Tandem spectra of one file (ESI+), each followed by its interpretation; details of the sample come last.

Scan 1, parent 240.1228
240.123 14 C12H18NO4+ precursor
223.118 6
222.112 8 C12H16NO3+ loss of H2O
205.107 3
204.102 6 C12H14NO2+ loss of 2 H2O
195.123 23
178.114 3
177.112 3
176.107 3
152.108 9 C9H14NO+ loss of C3H4O3
151.096 4
134.089 32
133.086 34 C6H13O3+ loss of C6H5NO
117.055 6 C5H9O3+ loss of C7H9NO
107.071 3
99.045 5 C5H7O2+ loss of C7H11NO2
90.064 51
89.060 100 C4H9O2+ loss of C8H9NO2
-> Ion formula C12H18NO4+; adduct and structure open. Confidence 0.97. It comes off at 145 s.

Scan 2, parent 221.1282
221.128 100 C12H17N2O2+ precursor
203.118 52 C12H15N2O+ loss of H2O
193.133 2 C11H17N2O+ loss of CO
188.094 2
176.107 2
175.123 23 C11H15N2+ loss of CH2O2
163.086 2
160.099 2
146.084 11 C9H10N2+•
143.034 3
132.021 3
129.055 2
111.044 3 C6H7O2+ loss of C6H10N2
107.086 2
101.060 3 C5H9O2+ loss of C7H8N2
93.070 2
91.055 2
89.060 3
-> C12H17N2O2+; most likely C12H16N2O2 as [M+H]+. No structure assigned. Confidence 0.74. It comes off at 145 s.

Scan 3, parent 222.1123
222.113 100 C12H16NO3+ precursor
204.139 4
204.102 90 C12H14NO2+ loss of H2O
204.065 4
194.117 2
189.078 3
181.072 2
178.123 2
178.086 2
176.107 62 C11H14NO+ loss of CH2O2
176.071 2
161.083 12 C10H11NO+•
160.076 2
148.077 4
147.068 14 C9H9NO+•
130.086 2
99.045 3
91.055 9 C7H7+ loss of C5H9NO3
-> C12H16NO3+; most likely C12H15NO3 as [M+H]+. No structure assigned. Confidence 0.91. It comes off at 150 s.

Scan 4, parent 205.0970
205.099 47 C11H13N2O2+ precursor
188.107 6
188.071 100 C11H10NO2+ loss of NH3
187.123 6
170.060 5 C11H8NO+ loss of H2O + NH3
160.076 7 C10H10NO+ loss of CH3NO
159.092 9 C10H11N2+ loss of CH2O2
159.080 6
146.060 88 C9H8NO+ loss of C2H5NO
144.081 16 C10H10N+ loss of CH3NO2
132.081 6 C9H10N+ loss of C2H3NO2
131.085 5
118.065 15 C8H8N+ loss of C3H5NO2
103.039 6
99.045 13
95.050 5
91.055 4 C7H7+ loss of C4H6N2O2
83.050 5
-> Level 3: C11H12N2O2 | [M+H]+ | Tryptophan or isomer | NC(Cc1c[nH]c2ccccc12)C(=O)O Alternative with the same formula: O=C(O)CNCc1c[nH]c2ccccc12. Compound class: Organoheterocyclic compounds > Indoles and derivatives. It comes off at 157 s.

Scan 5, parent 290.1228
273.096 5
255.121 5
255.087 9 C12H15O6+ loss of H2O + NH3
237.112 5
237.075 6 C12H13O5+ loss of 2 H2O + NH3
227.091 5
209.081 6 C11H13O4+ loss of CH7NO3
191.070 3
186.076 11 C8H12NO4+ loss of C4H8O3
168.065 16 C8H10NO3+ loss of C4H10O4
144.066 18 C6H10NO3+ loss of C6H10O4
138.055 100 C7H8NO2+ loss of C5H12O5
127.039 4
126.055 17 C6H8NO2+ loss of C6H12O5
109.029 5 C6H5O2+ loss of C6H15NO5
98.060 7 C5H8NO+ loss of C7H12O6
96.045 7 C5H6NO+ loss of C7H14O6
84.045 5 C4H6NO+
-> Ion formula C12H20NO7+; adduct and structure open. Class: Organooxygen compounds. Confidence 1.00. It comes off at 157 s.

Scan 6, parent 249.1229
249.123 100 C13H17N2O3+ precursor
232.096 2
231.150 1
231.113 41 C13H15N2O2+ loss of H2O
231.075 3
216.089 3
204.102 2
203.119 5
189.104 2
188.094 2
187.087 1
155.033 2
121.065 1
115.039 2 C5H7O3+ loss of C8H10N2
113.035 3 C4H5N2O2+ loss of C9H12O
107.086 1
99.045 6 C5H7O2+ loss of C8H10N2O
83.050 3 C5H7O+ loss of C8H10N2O2
-> Ion formula C13H17N2O3+; adduct and structure open. Confidence 1.00. It comes off at 158 s.

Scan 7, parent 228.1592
228.159 42 C12H22NO3+ precursor
210.147 20
210.113 9
210.076 4
186.149 8 C10H20NO2+ loss of C2H2O
182.116 2
182.080 5
181.122 100 C11H17O2+ loss of CH5NO
168.138 4
168.102 2
168.065 2
163.112 2
150.091 2
136.075 2
123.081 36 C8H11O+ loss of C4H11NO2
121.101 10 C9H13+ loss of C3H9NO3
101.116 2
95.050 7 C6H7O+ loss of C6H15NO2
-> Ion formula C12H22NO3+; adduct and structure open. Confidence 0.99. It comes off at 161 s.

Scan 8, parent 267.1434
250.107 2
249.124 7
207.077 3
195.123 6 C8H19O5+ loss of C3H4O2
161.081 7 C7H13O4+ loss of C4H10O3
151.097 2
133.086 6 C6H13O3+ loss of C5H10O4
117.055 100 C5H9O3+ loss of C6H14O4
99.044 56 C5H7O2+ loss of C6H16O5
89.060 13 C4H9O2+ loss of C7H14O5
-> Ion formula C11H23O7+; adduct and structure open. Class: Carboxylic acids and derivatives. Confidence 1.00. It comes off at 164 s.

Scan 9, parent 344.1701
327.201 31
327.109 24
326.161 30 C16H24NO6+ loss of H2O
309.135 23
309.098 44
308.150 35 C16H22NO5+ loss of 2 H2O
291.123 22 C16H19O5+ loss of 2 H2O + NH3
291.087 23
263.092 30 C14H15O5+ loss of C2H11NO2
209.117 56 C12H17O3+ loss of C4H9NO4
208.133 30 C12H18NO2+ loss of C4H8O5
191.107 37 C12H15O2+ loss of C4H11NO5
173.096 36 C12H13O+ loss of C4H13NO6
163.112 23 C11H15O+ loss of C5H11NO6
133.086 76 C6H13O3+
99.045 28 C5H7O2+
89.060 100 C4H9O2+
87.045 41 C4H7O2+
-> Ion formula C16H26NO7+; adduct and structure open. Confidence 0.99. It comes off at 165 s.

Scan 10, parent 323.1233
323.123 100 C15H19N2O6+ precursor
306.138 8
305.149 26
305.113 51 C15H17N2O5+ loss of H2O
291.097 13 C14H15N2O5+ loss of CH4O
287.134 7
287.099 10
277.119 22 C14H17N2O4+ loss of CH2O2
261.123 11 C14H17N2O3+ loss of CH2O3
260.092 11 C14H14NO4+ loss of CH5NO2
259.105 9 C11H17NO6+•
216.102 9 C13H14NO2+ loss of C2H5NO4
213.092 7 C14H13O2+ loss of CH6N2O4
189.092 8 C12H13O2+ loss of C3H6N2O4
177.077 24
173.096 9 C12H13O+ loss of C3H6N2O5
124.076 7 C7H10NO+ loss of C8H9NO5
95.050 8 C6H7O+
-> Ion formula C15H19N2O6+; adduct and structure open. Confidence 0.99. It comes off at 166 s.

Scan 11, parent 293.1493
293.150 100 C15H21N2O4+ precursor
276.124 4 C15H18NO4+ loss of NH3
275.139 24 C15H19N2O3+ loss of H2O
275.102 8
261.124 3 C14H17N2O3+ loss of CH4O
247.145 6 C14H19N2O2+ loss of CH2O2
247.109 6 C13H15N2O3+ loss of C2H6O
233.128 3 C13H17N2O2+ loss of C2H4O2
231.150 4 C14H19N2O+ loss of CH2O3
231.113 3 C13H15N2O2+ loss of C2H6O2
206.118 6 C12H16NO2+ loss of C3H5NO2
204.138 2 C13H18NO+ loss of C2H3NO3
164.071 3 C9H10NO2+ loss of C6H11NO2
136.076 3 C8H10NO+ loss of C7H11NO3
130.050 3 C5H8NO3+ loss of C10H13NO
123.080 2 C8H11O+ loss of C7H10N2O3
118.065 6 C8H8N+ loss of C7H13NO4
84.045 4 C4H6NO+
-> Ion formula C15H21N2O4+; adduct and structure open. Confidence 0.99. It comes off at 166 s.

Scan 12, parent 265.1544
265.156 100 C14H21N2O3+ precursor
248.128 6 C14H18NO3+ loss of NH3
248.092 5
247.144 38 C14H19N2O2+ loss of H2O
247.108 28
229.133 6 C14H17N2O+ loss of 2 H2O
229.098 11
221.127 4
220.096 3 C12H14NO3+ loss of C2H7N
219.150 8 C13H19N2O+ loss of CH2O2
219.113 5 C12H15N2O2+ loss of C2H6O
203.119 5 C12H15N2O+ loss of C2H6O2
176.107 24 C11H14NO+ loss of C3H7NO2
131.016 4
120.081 24 C8H10N+ loss of C6H11NO3
113.006 4
97.029 7 C5H5O2+ loss of C9H16N2O
91.055 4 C7H7+ loss of C7H14N2O3
-> C14H21N2O3+; most likely C14H20N2O3 as [M+H]+. No structure assigned. Class: Carboxylic acids and derivatives. Confidence 0.93. It comes off at 169 s.

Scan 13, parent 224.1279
224.128 100 C12H18NO3+ precursor
206.118 7 C12H16NO2+ loss of H2O
206.080 2
182.117 2 C10H16NO2+ loss of C2H2O
178.122 2 C11H16NO+ loss of CH2O2
178.086 2 C10H12NO2+ loss of C2H6O
164.108 1 C10H14NO+ loss of C2H4O2
164.070 2 C9H10NO2+ loss of C3H8O
152.071 13 C8H10NO2+ loss of C4H8O
136.076 4 C8H10NO+ loss of C4H8O2
125.060 1 C7H9O2+ loss of C5H9NO
118.058 4
117.055 5 C5H9O3+ loss of C7H9N
111.068 1
110.060 3 C6H8NO+ loss of C6H10O2
100.076 7 C5H10NO+ loss of C7H8O2
97.065 1 C6H9O+ loss of C6H9NO2
82.066 2 C5H8N+ loss of C7H10O3
-> Ion formula C12H18NO3+; adduct and structure open. Confidence 1.00. It comes off at 169 s.

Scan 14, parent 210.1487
210.149 100 C12H20NO2+ precursor
192.138 39 C12H18NO+ loss of H2O
192.102 12
192.064 2
168.065 4
167.106 6 C10H15O2+ loss of C2H5N
164.143 4 C11H18N+ loss of CH2O2
164.107 6 C10H14NO+ loss of C2H6O
164.070 4
160.112 2 C11H14N+ loss of CH6O2
150.091 4 C9H12NO+ loss of C3H8O
139.112 4 C9H15O+ loss of C3H5NO
122.097 3 C8H12N+ loss of C4H8O2
122.060 5 C7H8NO+ loss of C5H12O
111.081 8 C7H11O+ loss of C5H9NO
100.076 9 C5H10NO+ loss of C7H10O
93.070 4 C7H9+ loss of C5H11NO2
84.081 2 C5H10N+ loss of C7H10O2
-> Ion formula C12H20NO2+; adduct and structure open. Confidence 0.98. It comes off at 173 s.

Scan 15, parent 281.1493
281.150 100 C14H21N2O4+ precursor
264.122 4
263.139 16 C14H19N2O3+ loss of H2O
263.103 9
249.123 3
245.131 3
235.146 3
235.108 4 C12H15N2O3+ loss of C2H6O
218.117 2 C13H16NO2+ loss of CH5NO2
217.086 2 C13H13O3+ loss of CH8N2O
192.101 3 C11H14NO2+ loss of C3H7NO2
189.091 2 C12H13O2+ loss of C2H8N2O2
175.075 2 C11H11O2+ loss of C3H10N2O2
161.096 2 C11H13O+ loss of C3H8N2O3
149.096 2
147.091 22 C9H11N2+ loss of C5H10O4
124.076 2 C7H10NO+ loss of C7H11NO3
99.044 6 C5H7O2+ loss of C9H14N2O2
-> Ion formula C14H21N2O4+; adduct and structure open. Confidence 0.94. It comes off at 175 s.

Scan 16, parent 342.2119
325.133 33
324.109 27
307.119 32
306.099 16
297.154 80 C12H25O8+ loss of C2H7N
289.107 20
278.103 15
261.113 17
251.150 15 C11H23O6+ loss of C3H9NO2
243.101 13
177.112 18 C8H17O4+ loss of C6H15NO4
175.097 16 C8H15O4+ loss of C6H17NO4
133.086 39 C6H13O3+
131.070 28 C6H11O3+
103.039 100 C4H7O3+
99.044 32 C5H7O2+
89.060 65 C4H9O2+
87.045 68 C4H7O2+
-> C14H32NO8+; most likely C14H28O8 as [M+NH4]+. No structure assigned. Confidence 0.95. It comes off at 180 s.

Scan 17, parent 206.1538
206.154 32 C13H20NO+ precursor
188.107 3
174.128 4 C12H16N+ loss of CH4O
134.096 100 C9H12N+ loss of C4H8O
-> Ion formula C13H20NO+; adduct and structure open. Confidence 0.96. It comes off at 184 s.

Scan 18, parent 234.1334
216.123 8 C10H18NO4+ loss of H2O
216.102 5
202.107 5 C9H16NO4+ loss of CH4O
199.096 73 C10H15O4+ loss of H2O + NH3
181.086 100 C10H13O3+ loss of 2 H2O + NH3
174.127 7
163.075 21 C10H11O2+ loss of H9NO3
153.091 60 C9H13O2+ loss of CH7NO3
145.050 12 C6H9O4+ loss of C4H11NO
139.075 35 C8H11O2+ loss of C2H9NO3
135.080 41 C9H11O+ loss of CH9NO4
125.096 10 C8H13O+ loss of C2H7NO4
121.065 6 C8H9O+ loss of C2H11NO4
111.081 5 C7H11O+ loss of C3H9NO4
107.086 13 C8H11+ loss of C2H9NO5
104.071 46
99.044 5 C5H7O2+ loss of C5H13NO3
93.070 11 C7H9+ loss of C3H11NO5
-> Ion formula C10H20NO5+; adduct and structure open. Confidence 1.00. It comes off at 185 s.

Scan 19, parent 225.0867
225.088 100 C10H13N2O4+ precursor
208.060 10 C10H10NO4+ loss of NH3
207.117 7
207.077 56 C10H11N2O3+ loss of H2O
181.076 7
179.083 18 C9H11N2O2+ loss of CH2O2
165.091 5
164.071 21 C9H10NO2+ loss of CH3NO2
161.096 8
161.071 27 C9H9N2O+ loss of CH2O2 + H2O
133.101 6
133.077 5 C8H9N2+ loss of C2H4O4
124.076 5 C7H10NO+ loss of C3H3NO3
123.081 5 C8H11O+ loss of C2H2N2O3
119.086 7 C9H11+ loss of CH2N2O4
109.065 5 C7H9O+ loss of C3H4N2O3
107.086 6 C8H11+ loss of C2H2N2O4
98.097 14
-> C10H13N2O4+; most likely C10H12N2O4 as [M+H]+. No structure assigned. Confidence 0.76. It comes off at 185 s.

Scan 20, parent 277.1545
277.156 41 C15H21N2O3+ precursor
259.144 3
259.108 4
99.045 3
84.081 100 C5H10N+ loss of C10H11NO3
-> C15H21N2O3+; most likely C15H20N2O3 as [M+H]+. No structure assigned. Class: Carboxylic acids and derivatives. Confidence 0.71. It comes off at 187 s.

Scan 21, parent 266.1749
266.176 100 C15H24NO3+ precursor
249.125 3
248.148 6
248.128 25
248.092 15
230.117 5
220.134 3 C13H18NO2+ loss of C2H6O
220.096 6
206.154 25 C13H20NO+ loss of C2H4O2
206.118 3 C12H16NO2+ loss of C3H8O
204.102 5 C12H14NO2+ loss of C3H10O
202.124 2 C13H16NO+ loss of C2H8O2
178.159 21 C12H20N+ loss of C3H4O3
174.127 3
174.091 3
143.070 5 C7H11O3+ loss of C8H13N
134.097 42 C9H12N+ loss of C6H12O3
99.044 4 C5H7O2+ loss of C10H17NO
-> Ion formula C15H24NO3+; adduct and structure open. Confidence 0.99. It comes off at 188 s.

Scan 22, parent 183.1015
183.101 47 C10H15O3+ precursor
165.091 62 C10H13O2+ loss of H2O
155.107 26 C9H15O2+ loss of CO
147.080 21 C10H11O+ loss of 2 H2O
141.091 11 C8H13O2+ loss of C2H2O
137.096 51 C9H13O+ loss of CH2O2
131.974 12
127.076 19 C7H11O2+ loss of C3H4O
125.060 70 C7H9O2+ loss of C3H6O
123.081 51 C8H11O+ loss of C2H4O2
119.086 18 C9H11+ loss of CH2O2 + H2O
113.964 37
109.102 16 C8H13+ loss of C2H2O3
99.044 100 C5H7O2+ loss of C5H8O
97.065 37 C6H9O+ loss of C4H6O2
95.086 32 C7H11+ loss of C3H4O3
93.070 30 C7H9+ loss of C3H6O3
81.070 13 C6H9+ loss of C4H6O3
-> Ion formula C10H15O3+; adduct and structure open. Possibly formed in the source. Confidence 1.00. It comes off at 189 s.

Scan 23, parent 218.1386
200.144 4
200.128 7 C10H18NO3+ loss of H2O
183.102 100 C10H15O3+ loss of H2O + NH3
182.118 5 C10H16NO2+ loss of 2 H2O
165.091 31 C10H13O2+ loss of 2 H2O + NH3
155.107 16 C9H15O2+ loss of CH5NO2
147.080 4
145.084 3
141.091 6 C8H13O2+ loss of C2H7NO2
137.096 11 C9H13O+ loss of CH7NO3
127.075 8 C7H11O2+ loss of C3H9NO2
125.060 5 C7H9O2+ loss of C3H11NO2
123.081 10 C8H11O+ loss of C2H9NO3
119.086 4 C9H11+ loss of CH9NO4
99.044 34 C5H7O2+ loss of C5H13NO2
97.065 3
95.086 6 C7H11+ loss of C3H9NO4
93.070 4
-> Ion formula C10H20NO4+; adduct and structure open. Confidence 1.00. It comes off at 190 s.

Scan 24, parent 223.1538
205.101 4
205.062 4
177.090 5
163.112 8
163.075 4
159.080 3
149.096 4
149.023 16
147.101 8 C7H15O3+ loss of C3H8O2
135.080 4 C9H11O+ loss of CH12O4
131.086 3
121.065 3
117.091 5 C6H13O2+ loss of C4H10O3
107.086 3
107.071 12 C4H11O3+ loss of C6H12O2
103.076 16 C5H11O2+ loss of C5H12O3
89.060 100 C4H9O2+ loss of C6H14O3
87.045 7 C4H7O2+ loss of C6H16O3
-> C10H23O5+; most likely C10H22O5 as [M+H]+. No structure assigned. Class: Organooxygen compounds. Confidence 0.98. It comes off at 191 s.
Possible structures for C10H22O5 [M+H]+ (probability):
16% CC(O)COC(C)COCCOCCO (in silico)
8% 2-[2-[2-(2-hydroxyethoxy)ethoxy]propoxy]propan-1-ol, CC(CO)OCC(C)OCCOCCO
3% CC(CO)OC(C)COCCOCCO (in silico)
73% something else

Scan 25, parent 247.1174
229.134 26
229.106 14
211.096 11 C11H15O4+ loss of 2 H2O
159.066 13 C7H11O4+ loss of C4H8O2
153.055 51 C8H9O3+ loss of C3H10O3
145.049 27 C6H9O4+ loss of C5H10O2
141.055 34 C7H9O3+ loss of C4H10O3
125.060 29 C7H9O2+ loss of C4H10O4
124.087 11
113.060 100 C6H9O2+ loss of C5H10O4
101.024 31 C4H5O3+ loss of C7H14O3
99.044 21 C5H7O2+ loss of C6H12O4
97.065 8 C6H9O+ loss of C5H10O5
89.060 49 C4H9O2+ loss of C7H10O4
86.032 18
85.065 8 C5H9O+ loss of C6H10O5
85.029 43 C4H5O2+ loss of C7H14O4
81.070 14 C6H9+ loss of C5H10O6
-> Ion formula C11H19O6+; adduct and structure open. Confidence 0.94. It comes off at 192 s.

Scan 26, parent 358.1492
341.181 19
341.124 10 C16H21O8+ loss of NH3
323.112 18 C16H19O7+ loss of H2O + NH3
305.102 12 C16H17O6+ loss of 2 H2O + NH3
295.118 6 C15H19O6+ loss of CH5NO2
277.108 11 C15H17O5+ loss of CH7NO3
259.097 7 C15H15O4+ loss of CH9NO4
235.118 6 C10H19O6+ loss of C6H5NO2
207.123 6 C9H19O5+ loss of C7H5NO3
191.091 6 C8H15O5+ loss of C8H9NO3
177.112 8 C8H17O4+ loss of C8H7NO4
175.097 7 C8H15O4+ loss of C8H9NO4
147.065 11 C6H11O4+
133.086 48 C6H13O3+
131.070 13 C6H11O3+
103.039 100 C4H7O3+
89.060 60 C4H9O2+
87.045 29 C4H7O2+
-> Ion formula C16H24NO8+; adduct and structure open. Confidence 1.00. It comes off at 194 s.

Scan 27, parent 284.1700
267.144 14 C11H23O7+ loss of NH3
239.149 97 C10H23O6+ loss of CH3NO
195.123 6 C8H19O5+ loss of C3H7NO2
177.112 10 C8H17O4+ loss of C3H9NO3
161.081 2
151.096 7 C6H15O4+ loss of C5H11NO3
133.086 80 C6H13O3+ loss of C5H13NO4
117.055 21 C5H9O3+ loss of C6H17NO4
89.060 100 C4H9O2+ loss of C7H17NO5
87.045 2
-> C11H26NO7+; most likely C11H22O7 as [M+NH4]+. No structure assigned. Confidence 0.99. It comes off at 196 s.
Possible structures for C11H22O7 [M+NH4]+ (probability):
21% O=COCCOCCOCCOCCOCCO (in silico)
79% something else

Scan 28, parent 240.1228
240.123 100 C12H18NO4+ precursor
222.184 10
222.148 33
222.112 46 C12H16NO3+ loss of H2O
222.077 12
217.038 10
208.132 13
204.102 18 C12H14NO2+ loss of 2 H2O
194.117 12 C11H16NO2+ loss of CH2O2
194.080 10
194.049 19
190.123 13
181.050 10 C9H9O4+ loss of C3H9N
180.101 19 C10H14NO2+ loss of C2H4O2
152.107 93 C9H14NO+ loss of C3H4O3
130.086 11 C6H12NO2+ loss of C6H6O2
98.061 14 C5H8NO+ loss of C7H10O3
82.066 10 C5H8N+ loss of C7H10O4
-> Ion formula C12H18NO4+; adduct and structure open. Confidence 0.97. It comes off at 198 s.

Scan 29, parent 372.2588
355.139 20
355.103 10
337.128 37
337.091 16
327.201 72 C14H31O8+ loss of C2H7N
319.118 24
301.107 14
291.123 21
291.087 14
273.112 21
267.087 11
245.117 11
177.112 25 C8H17O4+ loss of C8H21NO4
133.086 96 C6H13O3+
103.039 55 C4H7O3+
99.044 45 C5H7O2+
89.060 100 C4H9O2+
87.045 20 C4H7O2+
-> C16H38NO8+; most likely C16H34O8 as [M+NH4]+. No structure assigned. Class: Organooxygen compounds. Confidence 0.90. It comes off at 199 s.
Possible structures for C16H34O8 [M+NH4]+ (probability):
20% CCOCCOCCOCCOCCOCCOCCOCCO
80% something else

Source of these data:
Source given for the study: environmental samples
Mass spectrometer: Q Exactive
Study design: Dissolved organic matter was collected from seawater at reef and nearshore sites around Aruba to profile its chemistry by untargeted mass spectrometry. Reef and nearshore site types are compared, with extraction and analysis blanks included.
Method: C18 reverse phase, Q Exactive
Setting: nearshore
Depth (m): 14
Extract: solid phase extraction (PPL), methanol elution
Material: seawater dissolved organic matter
Data set: DOM samples from Aruba 2019
Repository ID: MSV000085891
